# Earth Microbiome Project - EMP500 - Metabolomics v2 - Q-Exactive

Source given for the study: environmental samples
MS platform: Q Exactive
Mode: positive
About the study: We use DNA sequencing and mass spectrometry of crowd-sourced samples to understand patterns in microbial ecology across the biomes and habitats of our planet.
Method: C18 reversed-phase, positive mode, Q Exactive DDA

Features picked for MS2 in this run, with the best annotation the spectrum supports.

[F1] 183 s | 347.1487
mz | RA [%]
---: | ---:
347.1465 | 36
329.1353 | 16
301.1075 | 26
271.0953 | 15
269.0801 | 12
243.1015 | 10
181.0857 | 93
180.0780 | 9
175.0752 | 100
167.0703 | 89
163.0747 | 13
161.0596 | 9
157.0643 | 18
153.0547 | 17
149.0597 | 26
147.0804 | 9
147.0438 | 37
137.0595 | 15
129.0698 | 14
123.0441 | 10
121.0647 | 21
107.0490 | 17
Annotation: Composition C19H23O6+; not identified further. (p = 1.00).
Peak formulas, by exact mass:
- 107.0490 C7H7O+
- 121.0647 C8H9O+
- 123.0441 C7H7O2+
- 129.0698 C10H9+
- 137.0595 C8H9O2+
- 147.0438 C9H7O2+
- 147.0804 C10H11O+
- 149.0597 C9H9O2+ (loss of C10H14O4)
- 153.0547 C8H9O3+ (loss of C11H14O3)
- 157.0643 C11H9O+ (loss of C8H14O5)
- 161.0596 C10H9O2+ (loss of C9H14O4)
- 163.0747 C10H11O2+ (loss of C9H12O4)
- 167.0703 C9H11O3+ (loss of C10H12O3)
- 175.0752 C11H11O2+ (loss of C8H12O4)
- 181.0857 C10H13O3+ (loss of C9H10O3)
- 243.1015 C15H15O3+ (loss of C4H8O3)
- 269.0801 C16H13O4+ (loss of C3H10O2)
- 301.1075 C17H17O5+ (loss of C2H6O)
- 347.1465 C19H23O6+ (precursor)

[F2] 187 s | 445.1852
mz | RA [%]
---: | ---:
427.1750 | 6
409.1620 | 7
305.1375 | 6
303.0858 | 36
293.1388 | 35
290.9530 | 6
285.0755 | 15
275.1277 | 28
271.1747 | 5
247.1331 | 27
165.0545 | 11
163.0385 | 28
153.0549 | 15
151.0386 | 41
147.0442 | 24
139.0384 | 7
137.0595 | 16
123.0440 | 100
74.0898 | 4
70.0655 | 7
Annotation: Composition C24H29O8+; not identified further. Likely class: Flavonoids. (p = 0.97).
Peak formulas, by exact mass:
- 123.0440 C7H7O2+
- 137.0595 C8H9O2+
- 139.0384 C7H7O3+
- 147.0442 C9H7O2+
- 151.0386 C8H7O3+
- 153.0549 C8H9O3+
- 163.0385 C9H7O3+
- 165.0545 C9H9O3+
- 247.1331 C15H19O3+ (loss of C9H10O5)
- 275.1277 C16H19O4+ (loss of C8H10O4)
- 285.0755 C16H13O5+ (loss of C8H16O3)
- 293.1388 C16H21O5+ (loss of C8H8O3)
- 303.0858 C16H15O6+ (loss of C8H14O2)
- 305.1375 C17H21O5+ (loss of C7H8O3)
- 427.1750 C24H27O7+ (loss of H2O)

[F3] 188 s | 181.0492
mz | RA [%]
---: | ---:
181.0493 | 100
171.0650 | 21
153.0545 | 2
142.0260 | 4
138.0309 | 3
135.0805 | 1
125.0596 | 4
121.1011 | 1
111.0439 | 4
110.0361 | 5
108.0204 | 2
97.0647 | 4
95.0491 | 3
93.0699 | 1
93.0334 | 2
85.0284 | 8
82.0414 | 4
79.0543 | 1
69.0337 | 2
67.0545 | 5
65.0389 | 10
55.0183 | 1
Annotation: Putatively Syringic acid (C9H10O5, [M+H-H2O]+): c1c(C(=O)O)cc(OC)c(O)c1OC Isomers are not excluded.
Peak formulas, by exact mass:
- 55.0183 C3H3O+ (loss of C6H6O3)
- 65.0389 C5H5+ (loss of C4H4O4)
- 67.0545 C5H7+ (loss of C4H2O4)
- 69.0337 C4H5O+ (loss of C5H4O3)
- 79.0543 C6H7+ (loss of C3H2O4)
- 85.0284 C4H5O2+ (loss of C5H4O2)
- 93.0334 C6H5O+ (loss of C3H4O3)
- 95.0491 C6H7O+ (loss of C3H2O3)
- 97.0647 C6H9O+ (loss of C3O3)
- 110.0361 C6H6O2+•
- 111.0439 C6H7O2+ (loss of C3H2O2)
- 125.0596 C7H9O2+ (loss of C2O2)
- 138.0309 C7H6O3+•
- 142.0260 C6H6O4+•
- 153.0545 C8H9O3+ (loss of CO)
- 181.0493 C9H9O4+ (precursor)

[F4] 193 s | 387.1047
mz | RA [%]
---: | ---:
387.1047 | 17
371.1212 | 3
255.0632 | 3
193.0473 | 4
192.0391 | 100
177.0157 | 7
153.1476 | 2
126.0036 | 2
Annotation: Likely formula C18H20O8 ([M+Na]+, ion C18H20NaO8+). (p = 0.96).
Peak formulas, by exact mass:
- 177.0157 C7H6NaO4+
- 192.0391 C8H9NaO4+•
- 193.0473 C8H10NaO4+ (loss of C10H10O4)
- 387.1047 C18H20NaO8+ (precursor)

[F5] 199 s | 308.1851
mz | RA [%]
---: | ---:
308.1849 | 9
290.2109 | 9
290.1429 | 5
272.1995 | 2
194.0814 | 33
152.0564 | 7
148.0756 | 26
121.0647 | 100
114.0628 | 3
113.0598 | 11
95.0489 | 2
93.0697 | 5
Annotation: Likely formula C17H25NO4 ([M+H]+, ion C17H26NO4+). (p = 0.96).
Peak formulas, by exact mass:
- 93.0697 C7H9+
- 113.0598 C6H9O2+ (loss of C11H17NO2)
- 121.0647 C8H9O+ (loss of C9H17NO3)
- 148.0756 C9H10NO+ (loss of C8H16O3)
- 194.0814 C10H12NO3+ (loss of C7H14O)
- 308.1849 C17H26NO4+ (precursor)
Structure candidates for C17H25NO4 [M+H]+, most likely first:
- CCCCCC(=O)CC(NCCc1ccc(O)cc1)C(=O)O (in silico) (0.17)
- something else (0.83)

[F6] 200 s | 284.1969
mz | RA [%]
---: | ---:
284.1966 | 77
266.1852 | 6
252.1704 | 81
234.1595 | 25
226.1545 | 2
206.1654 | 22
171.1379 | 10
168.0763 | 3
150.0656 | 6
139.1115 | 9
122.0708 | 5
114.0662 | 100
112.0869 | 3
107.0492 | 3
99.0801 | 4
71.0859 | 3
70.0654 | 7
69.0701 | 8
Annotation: Likely formula C14H25N3O3 ([M+H]+, ion C14H26N3O3+). (p = 0.95).
Peak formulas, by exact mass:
- 69.0701 C5H9+
- 70.0654 C4H8N+
- 114.0662 C4H8N3O+ (loss of C10H18O2)
- 122.0708 C6H8N3+ (loss of C8H18O3)
- 139.1115 C9H15O+ (loss of C5H11N3O2)
- 150.0656 C7H8N3O+ (loss of C7H18O2)
- 171.1379 C10H19O2+ (loss of C4H7N3O)
- 206.1654 C12H20N3+ (loss of C2H6O3)
- 234.1595 C13H20N3O+ (loss of CH6O2)
- 252.1704 C13H22N3O2+ (loss of CH4O)
- 266.1852 C14H24N3O2+ (loss of H2O)
- 284.1966 C14H26N3O3+ (precursor)

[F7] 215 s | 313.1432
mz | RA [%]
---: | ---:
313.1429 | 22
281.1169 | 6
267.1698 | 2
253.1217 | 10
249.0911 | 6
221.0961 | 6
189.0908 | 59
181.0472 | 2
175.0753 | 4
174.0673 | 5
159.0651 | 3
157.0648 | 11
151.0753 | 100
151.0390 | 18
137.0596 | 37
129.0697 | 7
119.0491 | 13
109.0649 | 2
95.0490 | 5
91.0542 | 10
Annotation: Composition C19H21O4+; not identified further. (p = 1.00).
Peak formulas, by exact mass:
- 91.0542 C7H7+
- 95.0490 C6H7O+
- 119.0491 C8H7O+ (loss of C11H14O3)
- 129.0697 C10H9+ (loss of C9H12O4)
- 137.0596 C8H9O2+ (loss of C11H12O2)
- 151.0390 C8H7O3+ (loss of C11H14O)
- 151.0753 C9H11O2+ (loss of C10H10O2)
- 157.0648 C11H9O+ (loss of C8H12O3)
- 175.0753 C11H11O2+ (loss of C8H10O2)
- 189.0908 C12H13O2+ (loss of C7H8O2)
- 221.0961 C16H13O+ (loss of C3H8O3)
- 249.0911 C17H13O2+ (loss of C2H8O2)
- 253.1217 C17H17O2+ (loss of C2H4O2)
- 281.1169 C18H17O3+ (loss of CH4O)
- 313.1429 C19H21O4+ (precursor)

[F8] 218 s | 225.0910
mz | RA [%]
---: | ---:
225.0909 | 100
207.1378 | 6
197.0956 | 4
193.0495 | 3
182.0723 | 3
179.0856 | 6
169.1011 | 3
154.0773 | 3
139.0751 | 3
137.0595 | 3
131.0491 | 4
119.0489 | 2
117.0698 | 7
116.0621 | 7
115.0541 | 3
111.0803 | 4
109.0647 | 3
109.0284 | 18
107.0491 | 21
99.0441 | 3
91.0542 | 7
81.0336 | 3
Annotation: The ion is best explained as C15H13O2+.
Peak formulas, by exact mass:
- 81.0336 C5H5O+ (loss of C10H8O)
- 91.0542 C7H7+ (loss of C8H6O2)
- 99.0441 C5H7O2+ (loss of C10H6)
- 107.0491 C7H7O+ (loss of C8H6O)
- 109.0284 C6H5O2+ (loss of C9H8)
- 109.0647 C7H9O+ (loss of C8H4O)
- 115.0541 C9H7+ (loss of C6H6O2)
- 116.0621 C9H8+•
- 117.0698 C9H9+ (loss of C6H4O2)
- 119.0489 C8H7O+ (loss of C7H6O)
- 131.0491 C9H7O+ (loss of C6H6O)
- 137.0595 C8H9O2+ (loss of C7H4)
- 154.0773 C12H10+•
- 169.1011 C13H13+ (loss of C2O2)
- 179.0856 C14H11+ (loss of CH2O2)
- 182.0723 C13H10O+•
- 197.0956 C14H13O+ (loss of CO)
- 225.0909 C15H13O2+ (precursor)

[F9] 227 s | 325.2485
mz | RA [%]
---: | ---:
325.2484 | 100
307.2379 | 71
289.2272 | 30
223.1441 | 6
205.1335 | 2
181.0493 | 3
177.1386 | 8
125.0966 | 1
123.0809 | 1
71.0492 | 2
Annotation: Likely formula C18H32N2O3 ([M+H]+, ion C18H33N2O3+). (p = 0.89).
Peak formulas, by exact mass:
- 177.1386 C11H17N2+ (loss of C7H16O3)
- 223.1441 C12H19N2O2+ (loss of C6H14O)
- 289.2272 C18H29N2O+ (loss of 2 H2O)
- 307.2379 C18H31N2O2+ (loss of H2O)
- 325.2484 C18H33N2O3+ (precursor)

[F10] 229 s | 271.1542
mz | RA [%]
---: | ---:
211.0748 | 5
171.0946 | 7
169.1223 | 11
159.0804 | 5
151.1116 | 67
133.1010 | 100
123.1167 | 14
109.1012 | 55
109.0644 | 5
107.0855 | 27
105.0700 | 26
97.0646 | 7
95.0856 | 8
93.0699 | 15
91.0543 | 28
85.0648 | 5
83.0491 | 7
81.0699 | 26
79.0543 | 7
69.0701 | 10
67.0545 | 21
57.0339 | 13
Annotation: Composition C14H23O5+; not identified further. (p = 0.99).
Peak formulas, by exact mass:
- 57.0339 C3H5O+
- 67.0545 C5H7+
- 69.0701 C5H9+
- 79.0543 C6H7+ (loss of C8H16O5)
- 81.0699 C6H9+ (loss of C8H14O5)
- 83.0491 C5H7O+ (loss of C9H16O4)
- 85.0648 C5H9O+ (loss of C9H14O4)
- 91.0543 C7H7+ (loss of C7H16O5)
- 93.0699 C7H9+ (loss of C7H14O5)
- 95.0856 C7H11+ (loss of C7H12O5)
- 97.0646 C6H9O+ (loss of C8H14O4)
- 105.0700 C8H9+ (loss of C6H14O5)
- 107.0855 C8H11+ (loss of C6H12O5)
- 109.0644 C7H9O+ (loss of C7H14O4)
- 109.1012 C8H13+ (loss of C6H10O5)
- 123.1167 C9H15+ (loss of C5H8O5)
- 133.1010 C10H13+ (loss of C4H10O5)
- 151.1116 C10H15O+ (loss of C4H8O4)
- 159.0804 C11H11O+ (loss of C3H12O4)
- 169.1223 C10H17O2+ (loss of C4H6O3)

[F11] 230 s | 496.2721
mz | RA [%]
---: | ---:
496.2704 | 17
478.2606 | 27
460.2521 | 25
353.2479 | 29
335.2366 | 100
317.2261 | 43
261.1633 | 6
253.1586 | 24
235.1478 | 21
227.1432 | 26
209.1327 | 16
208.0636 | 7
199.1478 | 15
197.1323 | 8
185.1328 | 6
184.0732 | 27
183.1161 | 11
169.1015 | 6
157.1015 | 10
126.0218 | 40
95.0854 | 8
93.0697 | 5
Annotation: Composition C26H42NO6S+; not identified further. (p = 1.00).
Peak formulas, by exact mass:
- 93.0697 C7H9+
- 95.0854 C7H11+
- 126.0218 C2H8NO3S+
- 157.1015 C12H13+
- 169.1015 C13H13+
- 183.1161 C14H15+
- 184.0732 C9H12O4+•
- 185.1328 C14H17+
- 197.1323 C15H17+
- 199.1478 C15H19+
- 208.0636 C7H14NO4S+
- 209.1327 C16H17+
- 227.1432 C16H19O+
- 235.1478 C18H19+
- 253.1586 C18H21O+
- 261.1633 C20H21+
- 317.2261 C24H29+ (loss of C2H13NO6S)
- 335.2366 C24H31O+ (loss of C2H11NO5S)
- 353.2479 C24H33O2+ (loss of C2H9NO4S)
- 460.2521 C26H38NO4S+ (loss of 2 H2O)
- 478.2606 C26H40NO5S+ (loss of H2O)
- 496.2704 C26H42NO6S+ (precursor)

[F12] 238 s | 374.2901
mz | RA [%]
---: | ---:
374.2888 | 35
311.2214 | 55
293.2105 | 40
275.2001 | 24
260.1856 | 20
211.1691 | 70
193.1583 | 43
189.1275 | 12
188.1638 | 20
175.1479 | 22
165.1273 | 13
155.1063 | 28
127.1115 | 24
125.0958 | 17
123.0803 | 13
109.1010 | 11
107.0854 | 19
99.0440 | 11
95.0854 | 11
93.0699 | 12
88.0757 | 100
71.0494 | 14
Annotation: Best ion formula, uncertain: C20H40NO5+. (p = 0.59).
Peak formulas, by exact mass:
- 71.0494 C4H7O+
- 88.0757 C4H10NO+
- 93.0699 C7H9+
- 95.0854 C7H11+
- 99.0440 C5H7O2+
- 107.0854 C8H11+
- 109.1010 C8H13+
- 123.0803 C8H11O+
- 125.0958 C8H13O+
- 127.1115 C8H15O+
- 155.1063 C9H15O2+
- 165.1273 C11H17O+
- 175.1479 C13H19+ (loss of C7H21NO5)
- 188.1638 C10H22NO2+ (loss of C10H18O3)
- 189.1275 C13H17O+ (loss of C7H23NO4)
- 193.1583 C13H21O+ (loss of C7H19NO4)
- 211.1691 C13H23O2+ (loss of C7H17NO3)
- 260.1856 C13H26NO4+ (loss of C7H14O)
- 275.2001 C18H27O2+ (loss of C2H13NO3)
- 293.2105 C18H29O3+ (loss of C2H11NO2)
- 311.2214 C18H31O4+ (loss of C2H9NO)
- 374.2888 C20H40NO5+ (precursor)

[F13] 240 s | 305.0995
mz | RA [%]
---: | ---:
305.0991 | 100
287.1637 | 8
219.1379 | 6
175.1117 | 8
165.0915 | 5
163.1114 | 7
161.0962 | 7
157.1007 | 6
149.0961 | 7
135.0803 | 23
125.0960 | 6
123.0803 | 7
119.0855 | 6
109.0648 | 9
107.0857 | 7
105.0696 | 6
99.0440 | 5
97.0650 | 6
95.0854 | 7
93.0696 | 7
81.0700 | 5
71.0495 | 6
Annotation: Composition C14H18NaO6+; not identified further. Another ion of the same compound would help confirm this. (p = 0.91).
Peak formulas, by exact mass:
- 71.0495 C4H7O+
- 81.0700 C6H9+
- 93.0696 C7H9+
- 95.0854 C7H11+
- 97.0650 C6H9O+
- 99.0440 C5H7O2+
- 105.0696 C8H9+
- 107.0857 C8H11+ (loss of C6H7NaO6)
- 109.0648 C7H9O+ (loss of C7H9NaO5)
- 119.0855 C9H11+ (loss of C5H7NaO6)
- 123.0803 C8H11O+ (loss of C6H7NaO5)
- 125.0960 C8H13O+ (loss of C6H5NaO5)
- 135.0803 C9H11O+ (loss of C5H7NaO5)
- 149.0961 C10H13O+ (loss of C4H5NaO5)
- 157.1007 C12H13+ (loss of C2H5NaO6)
- 161.0962 C11H13O+ (loss of C3H5NaO5)
- 163.1114 C11H15O+ (loss of C3H3NaO5)
- 165.0915 C10H13O2+ (loss of C4H5NaO4)
- 175.1117 C12H15O+ (loss of C2H3NaO5)
- 305.0991 C14H18NaO6+ (precursor)

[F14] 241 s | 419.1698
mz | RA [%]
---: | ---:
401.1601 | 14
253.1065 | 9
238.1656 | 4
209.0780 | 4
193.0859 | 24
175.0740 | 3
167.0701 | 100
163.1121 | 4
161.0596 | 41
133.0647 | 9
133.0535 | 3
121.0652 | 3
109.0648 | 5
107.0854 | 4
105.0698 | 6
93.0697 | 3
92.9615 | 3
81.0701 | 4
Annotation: Likely formula C22H26O8 ([M+H]+, ion C22H27O8+). (p = 0.94).
Peak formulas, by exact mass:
- 81.0701 C6H9+
- 105.0698 C8H9+
- 109.0648 C7H9O+
- 133.0647 C9H9O+
- 161.0596 C10H9O2+
- 167.0701 C9H11O3+
- 193.0859 C11H13O3+
- 253.1065 C13H17O5+ (loss of C9H10O3)
- 401.1601 C22H25O7+ (loss of H2O)
Structure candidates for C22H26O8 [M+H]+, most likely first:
- 3,4-bis[(4-hydroxy-3,5-dimethoxyphenyl)methyl]oxolan-2-one, COc1cc(CC2COC(=O)C2Cc2cc(OC)c(O)c(OC)c2)cc(OC)c1O (in silico) (0.11)
- something else (0.89)

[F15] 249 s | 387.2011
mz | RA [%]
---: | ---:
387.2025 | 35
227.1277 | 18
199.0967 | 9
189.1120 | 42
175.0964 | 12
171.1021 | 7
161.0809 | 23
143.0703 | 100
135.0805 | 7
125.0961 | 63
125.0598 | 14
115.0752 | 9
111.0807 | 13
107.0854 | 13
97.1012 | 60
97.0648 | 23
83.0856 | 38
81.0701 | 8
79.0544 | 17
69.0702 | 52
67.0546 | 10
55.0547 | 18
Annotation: Composition C19H31O8+; not identified further. (p = 0.96).
Peak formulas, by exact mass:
- 55.0547 C4H7+
- 67.0546 C5H7+
- 69.0702 C5H9+
- 79.0544 C6H7+
- 81.0701 C6H9+
- 83.0856 C6H11+
- 97.0648 C6H9O+
- 97.1012 C7H13+
- 107.0854 C8H11+
- 111.0807 C7H11O+
- 115.0752 C6H11O2+
- 125.0598 C7H9O2+
- 125.0961 C8H13O+
- 135.0805 C9H11O+
- 143.0703 C7H11O3+
- 161.0809 C7H13O4+
- 171.1021 C9H15O3+
- 175.0964 C8H15O4+
- 189.1120 C9H17O4+ (loss of C10H14O4)
- 199.0967 C10H15O4+ (loss of C9H16O4)
- 227.1277 C12H19O4+ (loss of C7H12O4)
- 387.2025 C19H31O8+ (precursor)

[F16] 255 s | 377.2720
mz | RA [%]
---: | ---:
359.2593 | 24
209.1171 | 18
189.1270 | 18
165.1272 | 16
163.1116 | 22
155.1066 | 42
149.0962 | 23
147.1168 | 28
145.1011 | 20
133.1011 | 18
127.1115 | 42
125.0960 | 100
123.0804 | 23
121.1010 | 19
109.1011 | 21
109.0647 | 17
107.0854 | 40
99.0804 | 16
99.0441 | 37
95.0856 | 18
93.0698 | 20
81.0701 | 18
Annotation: Ion C20H41O4S+; neutral C20H40O4S, RDBE 1; structure open.
Peak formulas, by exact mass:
- 81.0701 C6H9+
- 93.0698 C7H9+
- 95.0856 C7H11+
- 99.0441 C5H7O2+
- 99.0804 C6H11O+
- 107.0854 C8H11+
- 109.0647 C7H9O+
- 109.1011 C8H13+
- 121.1010 C9H13+
- 123.0804 C8H11O+
- 125.0960 C8H13O+
- 127.1115 C8H15O+
- 133.1011 C10H13+
- 145.1011 C11H13+
- 147.1168 C11H15+
- 149.0962 C10H13O+
- 155.1066 C9H15O2+
- 163.1116 C11H15O+
- 165.1272 C11H17O+
- 189.1270 C13H17O+ (loss of C7H24O3S)

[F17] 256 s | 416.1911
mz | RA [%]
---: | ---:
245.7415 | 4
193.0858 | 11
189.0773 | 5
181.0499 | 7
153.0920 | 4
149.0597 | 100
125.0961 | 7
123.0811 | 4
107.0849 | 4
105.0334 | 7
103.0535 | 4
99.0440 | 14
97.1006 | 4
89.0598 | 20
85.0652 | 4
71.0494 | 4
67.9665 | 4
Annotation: Likely formula C19H26O9 ([M+NH4]+, ion C19H30NO9+). (p = 0.94).
Peak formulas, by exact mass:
- 89.0598 C4H9O2+
- 99.0440 C5H7O2+
- 103.0535 C8H7+
- 105.0334 C7H5O+
- 107.0849 C8H11+
- 123.0811 C8H11O+
- 125.0961 C8H13O+
- 149.0597 C9H9O2+
- 181.0499 C9H9O4+
- 193.0858 C11H13O3+
Structure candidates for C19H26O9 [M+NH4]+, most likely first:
- O=C(CCC(=O)OCCOCCOC(=O)c1ccccc1)OCCOCCO (in silico) (0.21)
- something else (0.79)

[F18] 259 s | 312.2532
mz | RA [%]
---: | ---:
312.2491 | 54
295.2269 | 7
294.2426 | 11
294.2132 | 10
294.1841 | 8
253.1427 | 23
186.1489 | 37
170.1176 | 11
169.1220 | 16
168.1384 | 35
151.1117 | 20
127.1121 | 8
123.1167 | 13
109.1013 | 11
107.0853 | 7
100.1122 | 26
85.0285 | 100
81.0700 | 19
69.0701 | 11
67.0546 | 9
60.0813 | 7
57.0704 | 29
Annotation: Unassigned.

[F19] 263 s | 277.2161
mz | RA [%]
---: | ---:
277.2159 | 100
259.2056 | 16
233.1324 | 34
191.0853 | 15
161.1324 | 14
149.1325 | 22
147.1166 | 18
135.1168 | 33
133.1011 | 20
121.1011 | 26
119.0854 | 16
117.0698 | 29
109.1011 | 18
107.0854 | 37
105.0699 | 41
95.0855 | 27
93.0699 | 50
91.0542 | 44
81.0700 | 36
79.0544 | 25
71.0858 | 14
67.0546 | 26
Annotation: [M+H-H2O]+ of FA 18:3;O, C18H30O3; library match, given at the level the spectrum supports.
Peak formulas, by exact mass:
- 67.0546 C5H7+
- 71.0858 C5H11+
- 79.0544 C6H7+ (loss of C12H22O2)
- 81.0700 C6H9+ (loss of C12H20O2)
- 91.0542 C7H7+ (loss of C11H22O2)
- 93.0699 C7H9+ (loss of C11H20O2)
- 95.0855 C7H11+ (loss of C11H18O2)
- 105.0699 C8H9+ (loss of C10H20O2)
- 107.0854 C8H11+ (loss of C10H18O2)
- 109.1011 C8H13+ (loss of C10H16O2)
- 117.0698 C9H9+ (loss of C9H20O2)
- 119.0854 C9H11+ (loss of C9H18O2)
- 121.1011 C9H13+ (loss of C9H16O2)
- 133.1011 C10H13+ (loss of C8H16O2)
- 135.1168 C10H15+ (loss of C8H14O2)
- 147.1166 C11H15+ (loss of C7H14O2)
- 149.1325 C11H17+ (loss of C7H12O2)
- 161.1324 C12H17+ (loss of C6H12O2)
- 259.2056 C18H27O+ (loss of H2O)
- 277.2159 C18H29O2+ (precursor)

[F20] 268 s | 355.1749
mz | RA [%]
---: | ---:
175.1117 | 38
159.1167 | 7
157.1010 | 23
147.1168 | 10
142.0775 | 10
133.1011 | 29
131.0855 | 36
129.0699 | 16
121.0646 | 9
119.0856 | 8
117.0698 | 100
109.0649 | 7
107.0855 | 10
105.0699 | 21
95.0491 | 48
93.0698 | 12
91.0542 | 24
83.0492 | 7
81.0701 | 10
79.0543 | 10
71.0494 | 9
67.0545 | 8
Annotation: Likely formula C18H26O7 ([M+H]+, ion C18H27O7+). (p = 0.96).
Peak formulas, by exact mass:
- 67.0545 C5H7+
- 71.0494 C4H7O+
- 79.0543 C6H7+
- 81.0701 C6H9+
- 83.0492 C5H7O+
- 91.0542 C7H7+
- 93.0698 C7H9+
- 95.0491 C6H7O+
- 105.0699 C8H9+
- 107.0855 C8H11+
- 109.0649 C7H9O+
- 117.0698 C9H9+
- 119.0856 C9H11+
- 121.0646 C8H9O+
- 129.0699 C10H9+
- 131.0855 C10H11+
- 133.1011 C10H13+
- 142.0775 C11H10+•
- 147.1168 C11H15+
- 157.1010 C12H13+ (loss of C6H14O7)
- 159.1167 C12H15+ (loss of C6H12O7)
- 175.1117 C12H15O+ (loss of C6H12O6)

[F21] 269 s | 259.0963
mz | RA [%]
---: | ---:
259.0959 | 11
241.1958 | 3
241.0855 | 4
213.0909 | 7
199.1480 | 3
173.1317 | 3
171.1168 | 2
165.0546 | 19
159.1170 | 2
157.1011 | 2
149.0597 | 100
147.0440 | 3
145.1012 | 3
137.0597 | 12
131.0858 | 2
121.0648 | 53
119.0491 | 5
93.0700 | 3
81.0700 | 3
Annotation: Composition C15H15O4+; not identified further. Likely class: Stilbenes. (p = 1.00).
Peak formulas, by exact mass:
- 119.0491 C8H7O+ (loss of C7H8O3)
- 121.0648 C8H9O+ (loss of C7H6O3)
- 137.0597 C8H9O2+ (loss of C7H6O2)
- 149.0597 C9H9O2+ (loss of C6H6O2)
- 165.0546 C9H9O3+ (loss of C6H6O)
- 213.0909 C14H13O2+ (loss of CH2O2)
- 259.0959 C15H15O4+ (precursor)

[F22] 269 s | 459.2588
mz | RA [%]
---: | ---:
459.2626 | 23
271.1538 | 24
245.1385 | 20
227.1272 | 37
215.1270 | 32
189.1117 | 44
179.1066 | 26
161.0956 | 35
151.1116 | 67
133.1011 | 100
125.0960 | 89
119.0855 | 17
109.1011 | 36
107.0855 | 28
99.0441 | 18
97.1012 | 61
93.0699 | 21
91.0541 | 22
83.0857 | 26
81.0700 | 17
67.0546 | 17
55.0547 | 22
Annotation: Best ion formula, uncertain: C23H39O9+. (p = 0.83).
Peak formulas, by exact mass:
- 55.0547 C4H7+
- 67.0546 C5H7+
- 81.0700 C6H9+
- 83.0857 C6H11+
- 91.0541 C7H7+
- 93.0699 C7H9+
- 97.1012 C7H13+
- 99.0441 C5H7O2+
- 107.0855 C8H11+
- 109.1011 C8H13+
- 119.0855 C9H11+
- 125.0960 C8H13O+
- 133.1011 C10H13+
- 151.1116 C10H15O+
- 161.0956 C11H13O+
- 179.1066 C11H15O2+
- 189.1117 C9H17O4+
- 215.1270 C11H19O4+
- 227.1272 C12H19O4+
- 245.1385 C12H21O5+
- 271.1538 C14H23O5+ (loss of C9H16O4)
- 459.2626 C23H39O9+ (precursor)

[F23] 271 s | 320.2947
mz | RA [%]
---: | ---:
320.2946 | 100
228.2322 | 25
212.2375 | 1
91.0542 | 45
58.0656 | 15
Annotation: Likely formula C21H38NO ([M]+, ion C21H38NO+). (p = 0.95).
Peak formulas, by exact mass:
- 58.0656 C3H8N+
- 91.0542 C7H7+
- 228.2322 C14H30NO+ (loss of C7H8)
- 320.2946 C21H38NO+ (precursor)
Structure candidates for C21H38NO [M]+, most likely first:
- benzyl-(12-hydroxydodecyl)-dimethylazanium, C[N+](C)(CCCCCCCCCCCCO)Cc1ccccc1 (0.48)
- benzyl-(2-hydroxydodecyl)-dimethylazanium, CCCCCCCCCCC(O)C[N+](C)(C)Cc1ccccc1 (0.12)
- benzyl-(11-hydroxydodecyl)-dimethylazanium, CC(O)CCCCCCCCCC[N+](C)(C)Cc1ccccc1 (0.10)
- something else (0.30)

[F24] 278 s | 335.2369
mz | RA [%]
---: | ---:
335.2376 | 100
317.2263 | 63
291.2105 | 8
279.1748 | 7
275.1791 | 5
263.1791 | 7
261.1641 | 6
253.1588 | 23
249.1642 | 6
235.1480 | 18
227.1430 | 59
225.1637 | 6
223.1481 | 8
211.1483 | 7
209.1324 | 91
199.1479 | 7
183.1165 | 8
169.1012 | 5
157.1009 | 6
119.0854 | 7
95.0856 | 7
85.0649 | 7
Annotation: Best ion formula, uncertain: C24H31O+. May be an in-source fragment. (p = 0.85).
Peak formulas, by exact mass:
- 85.0649 C5H9O+
- 95.0856 C7H11+
- 119.0854 C9H11+
- 157.1009 C12H13+ (loss of C12H18O)
- 169.1012 C13H13+ (loss of C11H18O)
- 183.1165 C14H15+ (loss of C10H16O)
- 199.1479 C15H19+ (loss of C9H12O)
- 209.1324 C16H17+ (loss of C8H14O)
- 211.1483 C16H19+ (loss of C8H12O)
- 223.1481 C17H19+ (loss of C7H12O)
- 225.1637 C17H21+ (loss of C7H10O)
- 227.1430 C16H19O+ (loss of C8H12)
- 235.1480 C18H19+ (loss of C6H12O)
- 249.1642 C19H21+ (loss of C5H10O)
- 253.1588 C18H21O+ (loss of C6H10)
- 261.1641 C20H21+ (loss of C4H10O)
- 263.1791 C20H23+ (loss of C4H8O)
- 275.1791 C21H23+ (loss of C3H8O)
- 279.1748 C20H23O+ (loss of C4H8)
- 291.2105 C22H27+ (loss of C2H4O)
- 317.2263 C24H29+ (loss of H2O)
- 335.2376 C24H31O+ (precursor)

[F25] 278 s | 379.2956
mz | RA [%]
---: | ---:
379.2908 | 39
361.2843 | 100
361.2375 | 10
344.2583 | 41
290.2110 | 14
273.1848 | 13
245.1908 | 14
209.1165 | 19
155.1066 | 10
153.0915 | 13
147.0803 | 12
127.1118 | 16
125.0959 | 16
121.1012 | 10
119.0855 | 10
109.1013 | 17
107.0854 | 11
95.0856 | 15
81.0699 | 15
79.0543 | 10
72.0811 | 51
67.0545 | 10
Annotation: Best ion formula, uncertain: C22H39N2O3+. (p = 0.88).
Peak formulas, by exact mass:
- 67.0545 C5H7+
- 72.0811 C4H10N+
- 79.0543 C6H7+
- 81.0699 C6H9+
- 95.0856 C7H11+
- 107.0854 C8H11+
- 109.1013 C8H13+
- 119.0855 C9H11+
- 121.1012 C9H13+
- 125.0959 C8H13O+
- 127.1118 C8H15O+
- 147.0803 C10H11O+
- 153.0915 C9H13O2+
- 155.1066 C9H15O2+
- 209.1165 C12H17O3+ (loss of C10H22N2)
- 245.1908 C17H25O+ (loss of C5H14N2O2)
- 290.2110 C18H28NO2+ (loss of C4H11NO)
- 344.2583 C22H34NO2+ (loss of H2O + NH3)
- 361.2843 C22H37N2O2+ (loss of H2O)
- 379.2908 C22H39N2O3+ (precursor)
